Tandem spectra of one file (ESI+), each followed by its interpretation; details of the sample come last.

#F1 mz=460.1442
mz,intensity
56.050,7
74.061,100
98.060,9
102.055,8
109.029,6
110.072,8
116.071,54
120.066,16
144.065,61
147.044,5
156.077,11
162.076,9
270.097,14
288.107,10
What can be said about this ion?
Composition C19H26NO12+; not identified further. Estimated probability 0.96. Energy setting: 27.5.
Annotated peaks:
288.107 C12H18NO7+ loss of C7H8O5
270.097 C12H16NO6+ loss of C7H10O6
162.076 C6H12NO4+
147.044 C9H7O2+
144.065 C6H10NO3+
120.066 C4H10NO3+
116.071 C5H10NO2+
109.029 C6H5O2+
102.055 C4H8NO2+
98.060 C5H8NO+
74.061 C3H8NO+
56.050 C3H6N+

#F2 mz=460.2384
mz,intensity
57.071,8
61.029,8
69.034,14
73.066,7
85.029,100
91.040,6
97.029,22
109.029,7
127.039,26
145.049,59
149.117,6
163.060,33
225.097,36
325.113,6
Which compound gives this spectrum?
Likely formula C18H34O12 ([M+NH4]+, ion C18H38NO12+). Estimated probability 0.93. Energy setting: 27.5.
Annotated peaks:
225.097 C8H17O7+
163.060 C6H11O5+
149.117 C7H17O3+
145.049 C6H9O4+
127.039 C6H7O3+
109.029 C6H5O2+
97.029 C5H5O2+
91.040 C3H7O3+
85.029 C4H5O2+
73.066 C4H9O+
69.034 C4H5O+
61.029 C2H5O2+
57.071 C4H9+

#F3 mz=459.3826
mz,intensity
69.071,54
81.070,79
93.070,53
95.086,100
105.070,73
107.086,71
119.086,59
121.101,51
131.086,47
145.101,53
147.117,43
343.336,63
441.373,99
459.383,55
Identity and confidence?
Composition C30H51O3+; not identified further. Estimated probability 1.00. Energy setting: 27.5.
Annotated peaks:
459.383 C30H51O3+ precursor
441.373 C30H49O2+ loss of H2O
343.336 C25H43+ loss of C5H8O3
147.117 C11H15+
145.101 C11H13+
131.086 C10H11+
121.101 C9H13+
119.086 C9H11+
107.086 C8H11+
105.070 C8H9+
95.086 C7H11+
93.070 C7H9+
81.070 C6H9+
69.071 C5H9+

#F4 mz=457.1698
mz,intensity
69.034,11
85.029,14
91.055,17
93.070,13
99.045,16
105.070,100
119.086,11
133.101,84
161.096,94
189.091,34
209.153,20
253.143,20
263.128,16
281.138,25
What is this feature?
Composition C21H29O11+; not identified further. Estimated probability 0.96. Energy setting: 27.5.
Annotated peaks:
281.138 C15H21O5+ loss of C6H8O6
263.128 C15H19O4+ loss of C6H10O7
253.143 C14H21O4+
209.153 C13H21O2+
189.091 C12H13O2+
161.096 C11H13O+
133.101 C10H13+
119.086 C9H11+
105.070 C8H9+
99.045 C5H7O2+
93.070 C7H9+
91.055 C7H7+
85.029 C4H5O2+
69.034 C4H5O+

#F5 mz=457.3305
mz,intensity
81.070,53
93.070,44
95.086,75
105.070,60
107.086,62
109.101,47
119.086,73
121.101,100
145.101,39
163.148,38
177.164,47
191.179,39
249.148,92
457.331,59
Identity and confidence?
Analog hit: Enoxolone | CC1(C(=O)O)CCC2(C)CCC3(C)C(=C2C1)CC(=O)C1C2(C)CCC(O)C(C)(C)C2CCC13C | [M+H]+ | delta -14.0157 | -CH2. (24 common, 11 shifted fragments) That gives C29H44O4 ([M+H]+). The link is tentative. Energy setting: 27.5.
Annotated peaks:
457.331 C29H45O4+ precursor
249.148 C15H21O3+
191.179 C14H23+
177.164 C13H21+
163.148 C12H19+
145.101 C11H13+
121.101 C9H13+
119.086 C9H11+
109.101 C8H13+
107.086 C8H11+
105.070 C8H9+
95.086 C7H11+
93.070 C7H9+
81.070 C6H9+

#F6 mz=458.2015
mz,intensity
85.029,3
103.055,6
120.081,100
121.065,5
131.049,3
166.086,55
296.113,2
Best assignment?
Tentative composition C21H32NO10+. Estimated probability 0.87. Energy setting: 27.5.
Annotated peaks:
166.086 C9H12NO2+
121.065 C8H9O+
120.081 C8H10N+
103.055 C8H7+

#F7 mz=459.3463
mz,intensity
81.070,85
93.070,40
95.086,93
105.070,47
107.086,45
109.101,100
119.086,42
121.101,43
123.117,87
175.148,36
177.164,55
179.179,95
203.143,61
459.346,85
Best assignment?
Likely formula C29H46O4 ([M+H]+, ion C29H47O4+). Estimated probability 0.84. Energy setting: 27.5.
Annotated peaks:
459.346 C29H47O4+ precursor
203.143 C14H19O+
179.179 C13H23+
177.164 C13H21+
175.148 C13H19+
123.117 C9H15+
121.101 C9H13+
119.086 C9H11+
109.101 C8H13+
107.086 C8H11+
105.070 C8H9+
95.086 C7H11+
93.070 C7H9+
81.070 C6H9+

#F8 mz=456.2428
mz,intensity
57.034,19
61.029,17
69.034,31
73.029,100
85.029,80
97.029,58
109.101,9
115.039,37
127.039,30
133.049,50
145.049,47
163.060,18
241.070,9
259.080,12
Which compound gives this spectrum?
Likely formula C19H34O11 ([M+NH4]+, ion C19H38NO11+). Likely class: Fatty Acyls. Estimated probability 0.99. Energy setting: 27.5.
Candidates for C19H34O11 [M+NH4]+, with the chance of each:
CCCCCCCC(=O)OC1OC(COC2OCC(O)C(O)C2O)C(O)C(O)C1O (in silico) (21%)
not listed (79%)
Annotated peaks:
241.070 C11H13O6+
163.060 C6H11O5+
145.049 C6H9O4+
133.049 C5H9O4+
127.039 C6H7O3+
115.039 C5H7O3+
109.101 C8H13+
97.029 C5H5O2+
85.029 C4H5O2+
73.029 C3H5O2+
69.034 C4H5O+
61.029 C2H5O2+
57.034 C3H5O+

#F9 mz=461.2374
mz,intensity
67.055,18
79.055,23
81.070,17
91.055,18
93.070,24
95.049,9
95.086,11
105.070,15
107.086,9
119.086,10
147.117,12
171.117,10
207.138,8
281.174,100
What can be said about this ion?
Likely formula C22H36O10 ([M+H]+, ion C22H37O10+). Estimated probability 0.94. Energy setting: 27.5.
Annotated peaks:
281.174 C16H25O4+ loss of C6H12O6
207.138 C13H19O2+
171.117 C13H15+
147.117 C11H15+
119.086 C9H11+
107.086 C8H11+
105.070 C8H9+
95.086 C7H11+
95.049 C6H7O+
93.070 C7H9+
91.055 C7H7+
81.070 C6H9+
79.055 C6H7+
67.055 C5H7+

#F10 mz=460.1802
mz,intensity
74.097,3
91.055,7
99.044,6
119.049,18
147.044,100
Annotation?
Likely formula C20H26O11 ([M+NH4]+, ion C20H30NO11+). Estimated probability 0.99. Energy setting: 27.5.
Annotated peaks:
147.044 C9H7O2+
119.049 C8H7O+
99.044 C5H7O2+
91.055 C7H7+

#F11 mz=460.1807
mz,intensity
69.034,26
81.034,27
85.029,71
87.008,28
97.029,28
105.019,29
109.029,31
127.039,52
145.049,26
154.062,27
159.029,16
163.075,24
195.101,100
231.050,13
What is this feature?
Likely formula C20H26O11 ([M+NH4]+, ion C20H30NO11+). Estimated probability 1.00. Energy setting: 27.5.
Candidates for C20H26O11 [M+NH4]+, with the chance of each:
C=CCc1cc(OC)c(OC2OC(COC(=O)CC(=O)O)C(O)C(O)C2O)c(OC)c1 (in silico) (11%)
not listed (89%)
Annotated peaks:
231.050 C9H11O7+
195.101 C11H15O3+
163.075 C10H11O2+
159.029 C6H7O5+
154.062 C8H10O3+•
145.049 C6H9O4+
127.039 C6H7O3+
109.029 C6H5O2+
105.019 C3H5O4+
97.029 C5H5O2+
87.008 C3H3O3+
85.029 C4H5O2+
81.034 C5H5O+
69.034 C4H5O+

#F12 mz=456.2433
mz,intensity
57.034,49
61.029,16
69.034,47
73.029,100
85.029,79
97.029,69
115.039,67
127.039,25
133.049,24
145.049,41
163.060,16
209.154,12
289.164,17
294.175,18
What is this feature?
Likely formula C19H34O11 ([M+NH4]+, ion C19H38NO11+). Estimated probability 0.98. Energy setting: 27.5.
Candidates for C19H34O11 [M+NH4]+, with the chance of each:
CCCCCCCC(=O)OC1OC(COC2OCC(O)C(O)C2O)C(O)C(O)C1O (in silico) (21%)
not listed (79%)
Annotated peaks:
289.164 C14H25O6+ loss of C5H13NO5
209.154 C13H21O2+
163.060 C6H11O5+
145.049 C6H9O4+
133.049 C5H9O4+
127.039 C6H7O3+
115.039 C5H7O3+
97.029 C5H5O2+
85.029 C4H5O2+
73.029 C3H5O2+
69.034 C4H5O+
61.029 C2H5O2+
57.034 C3H5O+

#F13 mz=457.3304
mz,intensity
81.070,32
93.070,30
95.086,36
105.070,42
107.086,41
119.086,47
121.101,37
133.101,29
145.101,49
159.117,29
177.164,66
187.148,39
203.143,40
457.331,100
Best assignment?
Level 3: related to the [M+H-H2O]+ ion of Asiatic Acid, CC1CCC2(C(=O)O)CCC3(C)C(=CCC4C5(C)CC(O)C(O)C(C)(CO)C5CCC43C)C2C1C, with -CH2 (-14.0157 Da). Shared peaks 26, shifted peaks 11. That gives C29H45O4+. The formula is firmer than the structure. Energy setting: 27.5.
Annotated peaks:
457.331 C29H45O4+ precursor
187.148 C14H19+
177.164 C13H21+
159.117 C12H15+
145.101 C11H13+
133.101 C10H13+
121.101 C9H13+
119.086 C9H11+
107.086 C8H11+
105.070 C8H9+
95.086 C7H11+
93.070 C7H9+
81.070 C6H9+

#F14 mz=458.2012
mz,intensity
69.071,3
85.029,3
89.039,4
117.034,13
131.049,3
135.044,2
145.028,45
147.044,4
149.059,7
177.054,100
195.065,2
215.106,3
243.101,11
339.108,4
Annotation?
Likely formula C21H28O10 ([M+NH4]+, ion C21H32NO10+). Likely class: Fatty Acyls. Estimated probability 0.99. Energy setting: 27.5.
Annotated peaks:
339.108 C16H19O8+ loss of C5H13NO2
243.101 C15H15O3+
177.054 C10H9O3+
149.059 C9H9O2+
147.044 C9H7O2+
145.028 C9H5O2+
117.034 C8H5O+
89.039 C7H5+

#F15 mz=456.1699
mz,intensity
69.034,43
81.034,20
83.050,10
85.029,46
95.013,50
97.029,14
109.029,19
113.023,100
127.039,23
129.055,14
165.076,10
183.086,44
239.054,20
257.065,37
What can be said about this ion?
Likely formula C17H26O13 ([M+NH4]+, ion C17H30NO13+). Estimated probability 1.00. Energy setting: 27.5.
Annotated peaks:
239.054 C11H11O6+
183.086 C6H15O6+
165.076 C6H13O5+
129.055 C6H9O3+
127.039 C6H7O3+
113.023 C5H5O3+
109.029 C6H5O2+
97.029 C5H5O2+
95.013 C5H3O2+
85.029 C4H5O2+
83.050 C5H7O+
81.034 C5H5O+
69.034 C4H5O+

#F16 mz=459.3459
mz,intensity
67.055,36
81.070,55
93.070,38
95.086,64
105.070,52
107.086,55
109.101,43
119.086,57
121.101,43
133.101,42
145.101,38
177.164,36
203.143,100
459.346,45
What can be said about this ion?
Likely formula C29H46O4 ([M+H]+, ion C29H47O4+). Likely class: Prenol lipids. Estimated probability 0.79. Energy setting: 27.5.
Annotated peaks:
459.346 C29H47O4+ precursor
203.143 C14H19O+
177.164 C13H21+
145.101 C11H13+
133.101 C10H13+
121.101 C9H13+
119.086 C9H11+
109.101 C8H13+
107.086 C8H11+
105.070 C8H9+
95.086 C7H11+
93.070 C7H9+
81.070 C6H9+
67.055 C5H7+

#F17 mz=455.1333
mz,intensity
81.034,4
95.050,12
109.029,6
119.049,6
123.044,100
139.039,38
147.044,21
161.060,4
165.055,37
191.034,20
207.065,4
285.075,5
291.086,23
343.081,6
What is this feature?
Likely formula C24H22O9 ([M+H]+, ion C24H23O9+). Estimated probability 0.97. Energy setting: 27.5.
Annotated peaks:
343.081 C18H15O7+ loss of C6H8O2
291.086 C15H15O6+ loss of C9H8O3
285.075 C16H13O5+ loss of C8H10O4
207.065 C11H11O4+
191.034 C10H7O4+
165.055 C9H9O3+
147.044 C9H7O2+
139.039 C7H7O3+
123.044 C7H7O2+
119.049 C8H7O+
109.029 C6H5O2+
95.050 C6H7O+

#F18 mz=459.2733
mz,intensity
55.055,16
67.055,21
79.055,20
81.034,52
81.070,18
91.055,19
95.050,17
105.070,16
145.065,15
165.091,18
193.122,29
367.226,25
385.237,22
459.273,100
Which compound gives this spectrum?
Composition C27H39O6+; not identified further. Estimated probability 0.96. Energy setting: 27.5.
Annotated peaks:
459.273 C27H39O6+ precursor
385.237 C24H33O4+ loss of C3H6O2
367.226 C24H31O3+ loss of C3H8O3
193.122 C12H17O2+
165.091 C10H13O2+
145.065 C10H9O+
105.070 C8H9+
95.050 C6H7O+
91.055 C7H7+
81.070 C6H9+
81.034 C5H5O+
79.055 C6H7+
67.055 C5H7+
55.055 C4H7+

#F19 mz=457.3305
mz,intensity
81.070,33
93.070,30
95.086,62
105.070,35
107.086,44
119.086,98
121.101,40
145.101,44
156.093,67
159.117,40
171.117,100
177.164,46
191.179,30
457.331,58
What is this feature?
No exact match. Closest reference: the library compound, CC(=CCCC(C)C1CCC2(C)C3=CCC4C(C)(C)C(=O)CCC4(C)C3CCC12C)C(=O)O ([M+H]+ 455.3520), shifted by +1.9793 (+O -CH2). 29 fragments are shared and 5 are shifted. Ion C29H45O4+, neutral C29H44O4. The scaffold is a hypothesis. Energy setting: 27.5.
Annotated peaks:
457.331 C29H45O4+ precursor
171.117 C13H15+
159.117 C12H15+
145.101 C11H13+
121.101 C9H13+
119.086 C9H11+
107.086 C8H11+
105.070 C8H9+
95.086 C7H11+
93.070 C7H9+
81.070 C6H9+

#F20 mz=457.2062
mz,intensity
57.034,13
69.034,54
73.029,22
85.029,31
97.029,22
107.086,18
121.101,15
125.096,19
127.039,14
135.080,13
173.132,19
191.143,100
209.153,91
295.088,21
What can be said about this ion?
Likely formula C22H32O10 ([M+H]+, ion C22H33O10+). Estimated probability 0.91. Energy setting: 27.5.
Candidates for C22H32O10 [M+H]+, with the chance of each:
CC1=CC(=O)CC(C)(C)C1C=CC(C)OC1OC(COC(=O)CC(=O)O)C(O)C(O)C1O (in silico) (14%)
not listed (86%)
Annotated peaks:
209.153 C13H21O2+
191.143 C13H19O+
173.132 C13H17+
135.080 C9H11O+
127.039 C6H7O3+
125.096 C8H13O+
121.101 C9H13+
107.086 C8H11+
97.029 C5H5O2+
85.029 C4H5O2+
73.029 C3H5O2+
69.034 C4H5O+
57.034 C3H5O+

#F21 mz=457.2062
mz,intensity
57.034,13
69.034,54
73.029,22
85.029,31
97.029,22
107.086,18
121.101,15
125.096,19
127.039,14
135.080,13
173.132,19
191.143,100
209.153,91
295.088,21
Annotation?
Likely formula C22H32O10 ([M+H]+, ion C22H33O10+). Estimated probability 0.91. Energy setting: 27.5.
Candidates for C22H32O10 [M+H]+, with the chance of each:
CC1=CC(=O)CC(C)(C)C1C=CC(C)OC1OC(COC(=O)CC(=O)O)C(O)C(O)C1O (in silico) (14%)
not listed (86%)
Annotated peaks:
209.153 C13H21O2+
191.143 C13H19O+
173.132 C13H17+
135.080 C9H11O+
127.039 C6H7O3+
125.096 C8H13O+
121.101 C9H13+
107.086 C8H11+
97.029 C5H5O2+
85.029 C4H5O2+
73.029 C3H5O2+
69.034 C4H5O+
57.034 C3H5O+

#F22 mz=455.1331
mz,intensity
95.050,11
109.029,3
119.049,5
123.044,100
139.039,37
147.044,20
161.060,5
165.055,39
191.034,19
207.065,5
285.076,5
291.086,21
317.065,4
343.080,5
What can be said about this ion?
Likely formula C24H22O9 ([M+H]+, ion C24H23O9+). Estimated probability 0.97. Energy setting: 27.5.
Annotated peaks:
343.080 C18H15O7+ loss of C6H8O2
317.065 C16H13O7+ loss of C8H10O2
291.086 C15H15O6+ loss of C9H8O3
285.076 C16H13O5+ loss of C8H10O4
207.065 C11H11O4+
191.034 C10H7O4+
165.055 C9H9O3+
161.060 C10H9O2+
147.044 C9H7O2+
139.039 C7H7O3+
123.044 C7H7O2+
119.049 C8H7O+
95.050 C6H7O+

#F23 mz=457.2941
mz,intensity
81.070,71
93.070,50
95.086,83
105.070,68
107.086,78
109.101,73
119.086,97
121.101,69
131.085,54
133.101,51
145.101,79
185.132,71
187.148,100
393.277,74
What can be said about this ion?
Tentative composition C28H41O5+. Estimated probability 0.70. Energy setting: 27.5.
Annotated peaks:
187.148 C14H19+
185.132 C14H17+
145.101 C11H13+
133.101 C10H13+
131.085 C10H11+
121.101 C9H13+
119.086 C9H11+
109.101 C8H13+
107.086 C8H11+
105.070 C8H9+
95.086 C7H11+
93.070 C7H9+
81.070 C6H9+

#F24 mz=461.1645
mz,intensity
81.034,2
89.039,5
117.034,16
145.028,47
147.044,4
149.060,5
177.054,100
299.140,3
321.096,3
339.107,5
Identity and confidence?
Likely formula C20H28O12 ([M+H]+, ion C20H29O12+). Estimated probability 0.98. Energy setting: 27.5.
Candidates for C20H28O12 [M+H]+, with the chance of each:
COc1cc(C=CC(=O)OCC2OC(OCC(O)C(O)CO)C(O)C(O)C2O)ccc1O (in silico) (23%)
not listed (77%)
Annotated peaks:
339.107 C16H19O8+ loss of C4H10O4
177.054 C10H9O3+
149.060 C9H9O2+
147.044 C9H7O2+
145.028 C9H5O2+
117.034 C8H5O+
89.039 C7H5+

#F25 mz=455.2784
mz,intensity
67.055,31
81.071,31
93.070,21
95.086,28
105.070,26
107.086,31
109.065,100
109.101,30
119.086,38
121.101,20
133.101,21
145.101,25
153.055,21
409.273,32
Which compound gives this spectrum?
Composition C28H39O5+; not identified further. Estimated probability 0.91. Energy setting: 27.5.
Annotated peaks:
409.273 C27H37O3+ loss of CH2O2
153.055 C8H9O3+
145.101 C11H13+
133.101 C10H13+
121.101 C9H13+
119.086 C9H11+
109.101 C8H13+
109.065 C7H9O+
107.086 C8H11+
105.070 C8H9+
95.086 C7H11+
93.070 C7H9+
81.071 C6H9+
67.055 C5H7+

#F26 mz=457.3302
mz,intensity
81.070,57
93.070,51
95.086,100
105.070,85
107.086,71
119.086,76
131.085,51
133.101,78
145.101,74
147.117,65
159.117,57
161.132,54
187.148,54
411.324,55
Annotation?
Level 3: related to the [M+H-H2O]+ ion of Asiatic Acid, CC1CCC2(C(=O)O)CCC3(C)C(=CCC4C5(C)CC(O)C(O)C(C)(CO)C5CCC43C)C2C1C, with -CH2 (-14.0157 Da). (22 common, 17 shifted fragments) Ion formula C29H45O4+. Treat the relationship as a lead only. Energy setting: 27.5.
Annotated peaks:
187.148 C14H19+
161.132 C12H17+
159.117 C12H15+
147.117 C11H15+
145.101 C11H13+
133.101 C10H13+
131.085 C10H11+
119.086 C9H11+
107.086 C8H11+
105.070 C8H9+
95.086 C7H11+
93.070 C7H9+
81.070 C6H9+

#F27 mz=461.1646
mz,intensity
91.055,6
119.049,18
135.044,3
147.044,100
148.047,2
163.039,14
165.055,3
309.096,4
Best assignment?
Likely formula C20H28O12 ([M+H]+, ion C20H29O12+). Likely class: Fatty Acyls. Estimated probability 1.00. Energy setting: 27.5.
Candidates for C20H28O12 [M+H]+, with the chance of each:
O=C(C=Cc1ccc(O)cc1)OCC1OC(OCC(O)C(O)C(O)CO)C(O)C(O)C1O (in silico) (21%)
not listed (79%)
Annotated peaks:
309.096 C15H17O7+ loss of C5H12O5
163.039 C9H7O3+
147.044 C9H7O2+
119.049 C8H7O+
91.055 C7H7+

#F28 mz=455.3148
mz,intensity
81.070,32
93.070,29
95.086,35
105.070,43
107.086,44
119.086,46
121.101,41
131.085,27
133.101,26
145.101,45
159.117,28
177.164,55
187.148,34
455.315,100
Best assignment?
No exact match. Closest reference: Asiatic Acid, CC1CCC2(C(=O)O)CCC3(C)C(=CCC4C5(C)CC(O)C(O)C(C)(CO)C5CCC43C)C2C1C ([M+H-H2O]+ 471.3469), shifted by -16.0313 (-CH4). (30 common, 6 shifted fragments) That gives C29H43O4+. The formula is firmer than the structure. Energy setting: 27.5.
Annotated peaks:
455.315 C29H43O4+ precursor
187.148 C14H19+
177.164 C13H21+
159.117 C12H15+
145.101 C11H13+
133.101 C10H13+
131.085 C10H11+
121.101 C9H13+
119.086 C9H11+
107.086 C8H11+
105.070 C8H9+
95.086 C7H11+
93.070 C7H9+
81.070 C6H9+

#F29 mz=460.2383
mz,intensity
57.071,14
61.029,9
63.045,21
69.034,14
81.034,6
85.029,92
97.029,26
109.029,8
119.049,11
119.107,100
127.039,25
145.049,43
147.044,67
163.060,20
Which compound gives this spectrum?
Likely formula C18H34O12 ([M+NH4]+, ion C18H38NO12+). Likely class: Organooxygen compounds. Estimated probability 0.97. Energy setting: 27.5.
Candidates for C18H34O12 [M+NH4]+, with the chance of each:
CCCCOCCOC1OC(CO)C(OC2OC(CO)C(O)C(O)C2O)C(O)C1O (in silico) (6%)
CCCCOCCOC1OC(COC2OC(CO)C(O)C(O)C2O)C(O)C(O)C1O (in silico) (4%)
not listed (90%)
Annotated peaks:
163.060 C6H11O5+
147.044 C9H7O2+
145.049 C6H9O4+
127.039 C6H7O3+
119.107 C6H15O2+
119.049 C8H7O+
109.029 C6H5O2+
97.029 C5H5O2+
85.029 C4H5O2+
81.034 C5H5O+
69.034 C4H5O+
63.045 C2H7O2+
61.029 C2H5O2+
57.071 C4H9+

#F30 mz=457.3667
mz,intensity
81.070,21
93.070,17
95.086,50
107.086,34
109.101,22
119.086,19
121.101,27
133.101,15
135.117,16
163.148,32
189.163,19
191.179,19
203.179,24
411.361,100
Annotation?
Likely formula C30H48O3 ([M+H]+, ion C30H49O3+). Estimated probability 0.97. Energy setting: 27.5.
Candidates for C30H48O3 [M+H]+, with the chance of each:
Oleanolic acid, CC1(C)CCC2(C(=O)O)CCC3(C)C(=CCC4C5(C)CCC(O)C(C)(C)C5CCC43C)C2C1 (30%)
Ursolic acid, CC1CCC2(C(=O)O)CCC3(C)C(=CCC4C5(C)CCC(O)C(C)(C)C5CCC43C)C2C1C (15%)
CC(C)=C1CCC2(C(=O)O)CCC3(C)C(CCC4C5(C)CCC(O)C(C)(C)C5CCC43C)C12 (8%)
28-oxoallobetulin, CC1(C)CCC23CCC4(C)C(CCC5C6(C)CCC(O)C(C)(C)C6CCC54C)C2C1OC3=O (4%)
Maprounic acid, CC1(C)CCC2(C(=O)O)CC=C3C(C)(CCC4C3(C)CCC3C(C)(C)C(O)CCC43C)C2C1 (3%)
not listed (40%)
Annotated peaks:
411.361 C29H47O+ loss of CH2O2
203.179 C15H23+
191.179 C14H23+
189.163 C14H21+
163.148 C12H19+
135.117 C10H15+
133.101 C10H13+
121.101 C9H13+
119.086 C9H11+
109.101 C8H13+
107.086 C8H11+
95.086 C7H11+
93.070 C7H9+
81.070 C6H9+

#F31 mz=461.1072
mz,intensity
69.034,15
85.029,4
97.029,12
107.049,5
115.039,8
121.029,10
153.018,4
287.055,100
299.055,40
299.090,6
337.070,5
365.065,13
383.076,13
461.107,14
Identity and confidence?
Composition C22H21O11+; not identified further. Likely class: Flavonoids. Estimated probability 1.00. Energy setting: 27.5.
Annotated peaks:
461.107 C22H21O11+ precursor
383.076 C20H15O8+ loss of C2H6O3
365.065 C20H13O7+ loss of C2H8O4
337.070 C19H13O6+ loss of C3H8O5
299.055 C16H11O6+ loss of C6H10O5
287.055 C15H11O6+ loss of C7H10O5
153.018 C7H5O4+
121.029 C7H5O2+
115.039 C5H7O3+
107.049 C7H7O+
97.029 C5H5O2+
85.029 C4H5O2+
69.034 C4H5O+

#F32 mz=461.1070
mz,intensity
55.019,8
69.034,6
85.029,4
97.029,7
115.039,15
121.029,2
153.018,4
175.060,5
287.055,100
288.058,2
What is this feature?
Composition C22H21O11+; not identified further. Likely class: Flavonoids. Estimated probability 1.00. Energy setting: 27.5.
Annotated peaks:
287.055 C15H11O6+ loss of C7H10O5
175.060 C7H11O5+
115.039 C5H7O3+
97.029 C5H5O2+
85.029 C4H5O2+
69.034 C4H5O+
55.019 C3H3O+

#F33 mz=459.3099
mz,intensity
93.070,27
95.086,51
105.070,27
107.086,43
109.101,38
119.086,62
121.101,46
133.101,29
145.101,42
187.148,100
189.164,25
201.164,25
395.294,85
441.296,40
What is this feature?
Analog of 3-O-Acetyl-16alpha-hydroxytrametenolic acid (CC(=O)OC1CCC2(C)C3=C(CCC2C1(C)C)C1(C)CC(O)C(C(CCC=C(C)C)C(=O)O)C1(C)CC3); mass difference -56.0626, -C4H8. 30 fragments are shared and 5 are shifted. Ion C28H43O5+, neutral C28H42O5. The formula is firmer than the structure. Energy setting: 27.5.
Annotated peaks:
201.164 C15H21+
189.164 C14H21+
187.148 C14H19+
145.101 C11H13+
133.101 C10H13+
121.101 C9H13+
119.086 C9H11+
109.101 C8H13+
107.086 C8H11+
105.070 C8H9+
95.086 C7H11+
93.070 C7H9+
